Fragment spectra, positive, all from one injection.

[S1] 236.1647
strong (>30%): 190.1589 [C13H20N+ loss of CH2O2] 218.1539 [C14H20NO+ loss of H2O] 236.1643 [C14H22NO2+ (precursor)]
ID: Ion C14H22NO2+, likely [M+H]+ of C14H21NO2; structure open. Class: Pyridines and derivatives. Estimated probability 0.99. RT 177 s.

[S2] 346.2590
strong (>30%): 86.0965 [C5H12N+] 153.1273 [C10H17O+ loss of C8H19NO4] 158.1175 [C8H16NO2+ loss of C10H20O3] 252.1958 [C15H26NO2+ loss of C3H10O3] 270.2062 [C15H28NO3+ loss of C3H8O2] 328.2484 [C18H34NO4+ loss of H2O]
medium (5-30%): 67.0546 [C5H7+] 95.0856 [C7H11+] 112.1121 [C7H14N+] 123.0806 [C8H11O+] 124.0755 [C7H10NO+] 126.0219 128.1433 [C8H18N+] 136.0757 [C8H10NO+] 140.1069 [C8H14NO+] 150.0911 [C9H12NO+ loss of C9H24O4] 152.1069 [C9H14NO+ loss of C9H22O4] 170.1540 [C10H20NO+ loss of C8H16O4] 176.1067 [C11H14NO+ loss of C7H22O4] 178.1225 [C11H16NO+ loss of C7H20O4] 182.1537 [C11H20NO+ loss of C7H16O4] 184.1336 [C10H18NO2+ loss of C8H18O3] 224.1644 225.1486 261.1601 268.2274 [C16H30NO2+ loss of C2H6O3] 292.2263 [C18H30NO2+ loss of 3 H2O] 310.2373 [C18H32NO3+ loss of 2 H2O] 346.2584 [C18H36NO5+ (precursor)]
weak (<5%): 70.0654 [C4H8N+] 86.0600 [C4H8NO+] 95.0492 109.1011 [C8H13+] 130.1224 [C7H16NO+] 138.0912 [C8H12NO+] 242.1749 [C13H24NO3+ loss of C5H12O2]
ID: Ion C18H36NO5+, likely [M+H]+ of C18H35NO5; structure open. Estimated probability 0.89. RT 171 s.
Possible structures for C18H35NO5 [M+H]+ (probability): CC1CCCC(C)(O)CCCN(C)C(C)C(O)C(C)(O)COC1=O (0.06) | CC1CNC(C)C(O)C(C)(O)COC(=O)C(C)CCCC(C)(O)C1 (0.03) | CCC1OC(=O)C(C)CCCC(C)(O)CCCNC(C)C(O)C1O (0.03) | none of these (0.88)

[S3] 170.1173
strong (>30%): 55.0547 [C4H7+ loss of C5H9NO2] 79.0543 [C6H7+ loss of C3H9NO2] 83.0855 [C6H11+ loss of C3H5NO2] 97.1011 [C7H13+ loss of C2H3NO2] 107.0855 [C8H11+ loss of CH5NO2] 124.1119 [C8H14N+ loss of CH2O2] 125.0960 [C8H13O+ loss of CH3NO] 135.0804 [C9H11O+ loss of H2O + NH3] 170.1174 [C9H16NO2+ (precursor)]
medium (5-30%): 55.0182 [C3H3O+ loss of C6H13NO] 57.0703 [C4H9+ loss of C5H7NO2] 58.0656 [C3H8N+ loss of C6H8O2] 67.0546 [C5H7+ loss of C4H9NO2] 69.0337 [C4H5O+ loss of C5H11NO] 69.0701 [C5H9+ loss of C4H7NO2] 81.0700 [C6H9+ loss of C3H7NO2] 86.0600 [C4H8NO+ loss of C5H8O] 93.0700 [C7H9+ loss of C2H7NO2] 99.0437 [C5H7O2+ loss of C4H9N] 100.0757 [C5H10NO+ loss of C4H6O] 100.1120 [C6H14N+ loss of C3H2O2] 109.1012 [C8H13+ loss of CH3NO2] 110.0599 [C6H8NO+ loss of C3H8O] 111.0804 [C7H11O+ loss of C2H5NO] 115.0540 126.0385 138.0910 [C8H12NO+ loss of CH4O] 142.1227 [C8H16NO+ loss of CO] 152.0709 152.1069 [C9H14NO+ loss of H2O] 153.0908 [C9H13O2+ loss of NH3]
weak (<5%): 70.0652 72.0446 [C3H6NO+ loss of C6H10O] 117.0336 117.0693 [C9H9+ loss of 2 H2O + NH3] 136.0758 [C8H10NO+ loss of CH6O]
ID: Ion formula C9H16NO2+; adduct and structure open. Estimated probability 1.00. RT 155 s.
Possible structures for C9H17NO3 [M+H-H2O]+ (probability): 9-amino-9-oxononanoic acid, NC(=O)CCCCCCCC(=O)O (0.10) | none of these (0.90)

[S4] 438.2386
strong (>30%): 72.0810 [C4H10N+] 147.0440 [C9H7O2+] 204.1019 [C12H14NO2+] 275.1754 [C16H23N2O2+ loss of C9H9NO2] 292.2020 [C16H26N3O2+ loss of C9H6O2] 438.2384 [C25H32N3O4+ (precursor)]
medium (5-30%): 129.1389 [C7H17N2+] 203.1174 [C12H15N2O+] 221.1284 [C12H17N2O2+]
weak (<5%): 112.1120 119.0492 [C8H7O+] 146.1651 [C7H20N3+] 218.1180 274.1914 [C16H24N3O+ loss of C9H8O3]
ID: [M+H]+ of C25H31N3O4. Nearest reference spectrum Dicoumaroyl Spermidine, O=C(C=Cc1ccc(O)cc1)NCCCCNCCCNC(=O)C=Cc1ccc(O)cc1; the fit is partial, so an isomer is as likely. RT 167 s.

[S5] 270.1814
strong (>30%): 132.0767 [C4H10N3O2+ loss of C9H14O] 270.1814 [C13H24N3O3+ (precursor)]
medium (5-30%): 84.0809 [C5H10N+ loss of C8H14N2O3] 90.0550 [C3H8NO2+ loss of C10H16N2O] 109.0284 [C6H5O2+ loss of C7H19N3O] 114.0661 [C4H8N3O+ loss of C9H16O2] 139.1116 [C9H15O+ loss of C4H9N3O2] 247.0268 252.1965
weak (<5%): 55.0547 70.0653 [C4H8N+] 72.0809 79.0545 [C6H7+ loss of C7H17N3O3] 83.0491 [C5H7O+ loss of C8H17N3O2] 86.0965 [C5H12N+ loss of C8H12N2O3] 93.0698 [C7H9+ loss of C6H15N3O3] 97.0649 154.1219 252.1714
ID: Ion C13H24N3O3+, likely [M+H]+ of C13H23N3O3; structure open. Class: Carboxylic acids and derivatives. Estimated probability 0.82. RT 165 s.

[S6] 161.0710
strong (>30%): 133.0759 [C8H9N2+ loss of CO] 161.0709 [C9H9N2O+ (precursor)]
medium (5-30%): 105.0699 [C8H9+ loss of CN2O] 106.0651 [C7H8N+ loss of C2HNO] 132.0681 [C8H8N2+•]
weak (<5%): 119.0856 133.1005 134.0598 144.0685
ID: Ion C9H9N2O+, likely [M+H]+ of C9H8N2O; structure open. Estimated probability 0.97. RT 176 s.
Possible structures for C9H8N2O [M+H]+ (probability): N-(1H-indol-3-yl)formamide, O=CNc1c[nH]c2ccccc12 (0.20) | 4-(1,3-oxazol-5-yl)aniline, Nc1ccc(-c2cnco2)cc1 (0.04) | none of these (0.76)

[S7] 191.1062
strong (>30%): 131.0854 [C10H11+ loss of C2H4O2] 133.0647 [C9H9O+ loss of C3H6O] 145.1011 [C11H13+ loss of CH2O2] 191.1064 [C12H15O2+ (precursor)]
medium (5-30%): 105.0698 [C8H9+ loss of C4H6O2] 149.0961 [C10H13O+ loss of C2H2O] 173.0959 [C12H13O+ loss of H2O]
weak (<5%): 91.0542 [C7H7+ loss of C5H8O2] 117.0698 163.1116
ID: Ion formula C12H15O2+; adduct and structure open. Estimated probability 1.00. RT 158 s.
Possible structures for C12H16O3 [M+H-H2O]+ (probability): CC(=O)CCCC=CC1CC=CC(=O)O1 (in silico) (0.04) | 1-[(2R,5S)-5-(furan-3-yl)-2-methyloxolan-2-yl]propan-2-one, CC(=O)CC1(C)CCC(c2ccoc2)O1 (0.04) | 2-[4-oxo-5-[(Z)-pent-2-enyl]cyclopent-2-en-1-yl]acetic acid, CCC=CCC1C(=O)C=CC1CC(=O)O (0.04) | none of these (0.88)

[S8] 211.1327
strong (>30%): 69.0702 [C5H9+ loss of C7H10O3] 71.0495 [C4H7O+ loss of C8H12O2] 95.0491 [C6H7O+ loss of C6H12O2] 97.0647 [C6H9O+ loss of C6H10O2] 113.0597 [C6H9O2+ loss of C6H10O] 123.0441 [C7H7O2+ loss of C5H12O] 146.0362 147.1167 [C11H15+ loss of CH2O2 + H2O] 175.0666 193.1218 [C12H17O2+ loss of H2O] 211.1324 [C12H19O3+ (precursor)]
medium (5-30%): 67.0546 [C5H7+ loss of C7H12O3] 72.0810 79.0543 [C6H7+ loss of C6H12O3] 81.0701 [C6H9+ loss of C6H10O3] 87.0440 [C4H7O2+ loss of C8H12O] 91.0542 [C7H7+ loss of C5H12O3] 93.0698 [C7H9+ loss of C5H10O3] 95.0854 [C7H11+ loss of C5H8O3] 98.0964 105.0699 [C8H9+ loss of C4H10O3] 109.0646 [C7H9O+ loss of C5H10O2] 115.0390 [C5H7O3+ loss of C7H12] 119.0851 [C9H11+ loss of C3H8O3] 132.0384 133.1010 137.0597 [C8H9O2+ loss of C4H10O] 147.0393 151.0753 [C9H11O2+ loss of C3H8O] 151.1116 [C10H15O+ loss of C2H4O2] 151.1231 157.1011 [C12H13+ loss of 3 H2O] 165.1274 [C11H17O+ loss of CH2O2] 167.0701 [C9H11O3+ loss of C3H8] 175.1116 [C12H15O+ loss of 2 H2O] 193.1343
ID: Ion formula C12H19O3+; adduct and structure open. Estimated probability 1.00. RT 164 s.

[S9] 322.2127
strong (>30%): 98.0600 [C5H8NO+] 152.1069 [C9H14NO+ loss of C8H14N2O2] 237.1597 [C13H21N2O2+ loss of C4H7NO] 322.2125 [C17H28N3O3+ (precursor)]
medium (5-30%): 70.0653 [C4H8N+]
weak (<5%): 126.0917 172.0369
ID: Ion C17H28N3O3+, likely [M+H]+ of C17H27N3O3; structure open. Estimated probability 0.73. RT 151 s.

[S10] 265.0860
strong (>30%): 91.0542 [C7H7+ loss of C10H6O3] 119.0491 [C8H7O+ loss of C9H6O2] 120.0570 [C8H8O+•]
medium (5-30%): 121.0285 [C7H5O2+ loss of C10H8O] 145.0283 [C9H5O2+ loss of C8H8O] 146.0362 [C9H6O2+•] 177.0547 [C10H9O3+ loss of C7H4] 209.0961 [C15H13O+ loss of C2O2] 237.0908 [C16H13O2+ loss of CO] 247.0754 [C17H11O2+ loss of H2O] 265.0850 [C17H13O3+ (precursor)]
weak (<5%): 117.0336 [C8H5O+ loss of C9H8O2] 147.0803 219.0799 [C16H11O+ loss of CH2O2] 219.1382
ID: Ion formula C17H13O3+; adduct and structure open. Estimated probability 0.98. RT 172 s.

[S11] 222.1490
strong (>30%): 204.1383 [C13H18NO+ loss of H2O] 222.1488 [C13H20NO2+ (precursor)]
medium (5-30%): 170.0447 176.1432 [C12H18N+ loss of CH2O2]
weak (<5%): 106.0650 [C7H8N+ loss of C6H12O2]
ID: Ion formula C13H20NO2+; adduct and structure open. Estimated probability 1.00. RT 150 s.

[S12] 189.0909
strong (>30%): 83.0129 [C4H3O2+ loss of C8H10] 91.0543 [C7H7+ loss of C5H6O2] 105.0699 [C8H9+ loss of C4H4O2] 119.0856 [C9H11+ loss of C3H2O2] 133.0648 [C9H9O+ loss of C3H4O] 161.0961 [C11H13O+ loss of CO] 189.0901 [C12H13O2+ (precursor)]
medium (5-30%): 55.0184 [C3H3O+ loss of C9H10O] 79.0543 [C6H7+ loss of C6H6O2] 93.0699 [C7H9+ loss of C5H4O2] 101.0235 107.0490 [C7H7O+ loss of C5H6O] 107.0855 [C8H11+ loss of C4H2O2] 117.0697 [C9H9+ loss of C3H4O2] 119.0491 [C8H7O+ loss of C4H6O] 128.0621 [C10H8+•] 131.0854 [C10H11+ loss of C2H2O2] 132.0567 [C9H8O+•] 133.1011 135.0804 [C9H11O+ loss of C3H2O] 143.0856 [C11H11+ loss of CH2O2] 146.0728 [C10H10O+•] 147.0441 [C9H7O2+ loss of C3H6] 147.0806 [C10H11O+ loss of C2H2O] 168.0780
weak (<5%): 55.0547 [C4H7+ loss of C8H6O2] 67.0546 [C5H7+ loss of C7H6O2] 115.0542 [C9H7+ loss of C3H6O2] 121.0648 [C8H9O+ loss of C4H4O] 129.0697 [C10H9+ loss of C2H4O2] 131.0493 [C9H7O+ loss of C3H6O] 145.0645 [C10H9O+ loss of C2H4O] 149.0597 [C9H9O2+ loss of C3H4] 161.0602 [C10H9O2+ loss of C2H4] 167.0702 171.0799 [C12H11O+ loss of H2O]
ID: Ion formula C12H13O2+; adduct and structure open. Estimated probability 1.00. RT 175 s.

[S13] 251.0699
strong (>30%): 89.0386 [C7H5+ loss of C9H6O3] 117.0335 [C8H5O+ loss of C8H6O2] 135.0440 [C8H7O2+ loss of C8H4O] 145.0284 [C9H5O2+ loss of C7H6O] 163.0388 [C9H7O3+ loss of C7H4] 195.0802 [C14H11O+ loss of C2O2] 251.0703 [C16H11O3+ (precursor)]
medium (5-30%): 167.0852 [C13H11+ loss of C3O3] 223.0752 [C15H11O2+ loss of CO] 233.1179
weak (<5%): 69.0702 70.0652 83.8809 91.0540 107.0495 119.0493 [C8H7O+ loss of C8H4O2] 133.0287 [C8H5O2+ loss of C8H6O] 137.0600 152.0620 159.1168 165.0700 [C13H9+ loss of C3H2O3] 177.0701 [C14H9+ loss of C2H2O3] 181.0646 [C13H9O+ loss of C3H2O2] 189.0545 205.0643 [C15H9O+ loss of CH2O2] 205.1217 233.0597 [C16H9O2+ loss of H2O] 233.0807 233.1657
ID: Ion formula C16H11O3+; adduct and structure open. Estimated probability 0.97. RT 162 s.

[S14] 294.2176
strong (>30%): 72.0810 [C4H10N+] 206.1175 [C12H16NO2+ loss of C4H12N2] 294.2175 [C16H28N3O2+ (precursor)]
medium (5-30%): 107.0490 [C7H7O+ loss of C9H21N3O] 223.1441 [C12H19N2O2+ loss of C4H9N] 277.1910 [C16H25N2O2+ loss of NH3]
weak (<5%): 149.0596 [C9H9O2+ loss of C7H19N3]
ID: Ion formula C16H28N3O2+; adduct and structure open. Class: Phenols. Estimated probability 1.00. RT 169 s.

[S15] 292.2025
strong (>30%): 72.0810 [C4H10N+] 147.0439 [C9H7O2+ loss of C7H19N3] 204.1019 [C12H14NO2+ loss of C4H12N2] 292.2025 [C16H26N3O2+ (precursor)]
medium (5-30%): 126.0913 129.1386 132.0654 221.1284 [C12H17N2O2+ loss of C4H9N] 275.1751 [C16H23N2O2+ loss of NH3]
weak (<5%): 70.0648 102.0549 105.0335 107.0494 112.1119 [C7H14N+ loss of C9H12N2O2] 146.1654 158.0957
ID: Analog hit: a known compound | NCCCCNCCCNC(=O)C=Cc1ccccc1 | [M+H]+ | delta +15.9949 | +O. That gives C16H25N3O2 ([M+H]+). Reads as an extra oxygen (hydroxylated or oxidized form). Treat the relationship as a lead only. RT 171 s.

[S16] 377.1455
strong (>30%): 243.0876 [C12H11N4O2+ loss of C5H10O4] 377.1453 [C17H21N4O6+ (precursor)]
medium (5-30%): 57.0339 [C3H5O+] 69.0337 [C4H5O+] 71.0493 [C4H7O+] 84.0808 99.0440 [C5H7O2+] 172.0870 [C10H10N3+] 216.0776 243.0630 359.1353 [C17H19N4O5+ loss of H2O]
weak (<5%): 81.0335 [C5H5O+] 200.0811 [C11H10N3O+ loss of C6H11NO5] 239.1984
ID: Neutral formula C17H20N4O6 ([M+H]+); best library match Riboflavin, SMILES Cc1cc2nc3c(=O)[nH]c(=O)nc-3n(CC(O)C(O)C(O)CO)c2cc1C. (Organoheterocyclic compounds / Pteridines and derivatives). RT 152 s.

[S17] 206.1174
strong (>30%): 107.0491 [C7H7O+ loss of C5H9NO] 206.1176 [C12H16NO2+ (precursor)]
medium (5-30%): 149.0596 [C9H9O2+ loss of C3H7N]
weak (<5%): 70.0653 [C4H8N+ loss of C8H8O2] 91.0543 100.0756 [C5H10NO+ loss of C7H6O] 162.0544 164.0370 178.0862
ID: Ion formula C12H16NO2+; adduct and structure open. Estimated probability 0.99. RT 168 s.

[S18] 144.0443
strong (>30%): 84.9597 116.0494 [C8H6N+ loss of CO] 144.0445 [C9H6NO+ (precursor)]
medium (5-30%): 55.0546 56.9652 67.0545 71.0493 89.0385 [C7H5+ loss of C2HNO] 102.9702 109.1011 121.9660 122.0194
weak (<5%): 63.8965 70.0651 84.0808 97.0078 117.0337 [C8H5O+ loss of HCN] 134.0600
ID: Ion formula C9H6NO+; adduct and structure open. Estimated probability 0.91. RT 165 s.

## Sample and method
Source given for the study: environmental samples
Instrument: Q Exactive
Study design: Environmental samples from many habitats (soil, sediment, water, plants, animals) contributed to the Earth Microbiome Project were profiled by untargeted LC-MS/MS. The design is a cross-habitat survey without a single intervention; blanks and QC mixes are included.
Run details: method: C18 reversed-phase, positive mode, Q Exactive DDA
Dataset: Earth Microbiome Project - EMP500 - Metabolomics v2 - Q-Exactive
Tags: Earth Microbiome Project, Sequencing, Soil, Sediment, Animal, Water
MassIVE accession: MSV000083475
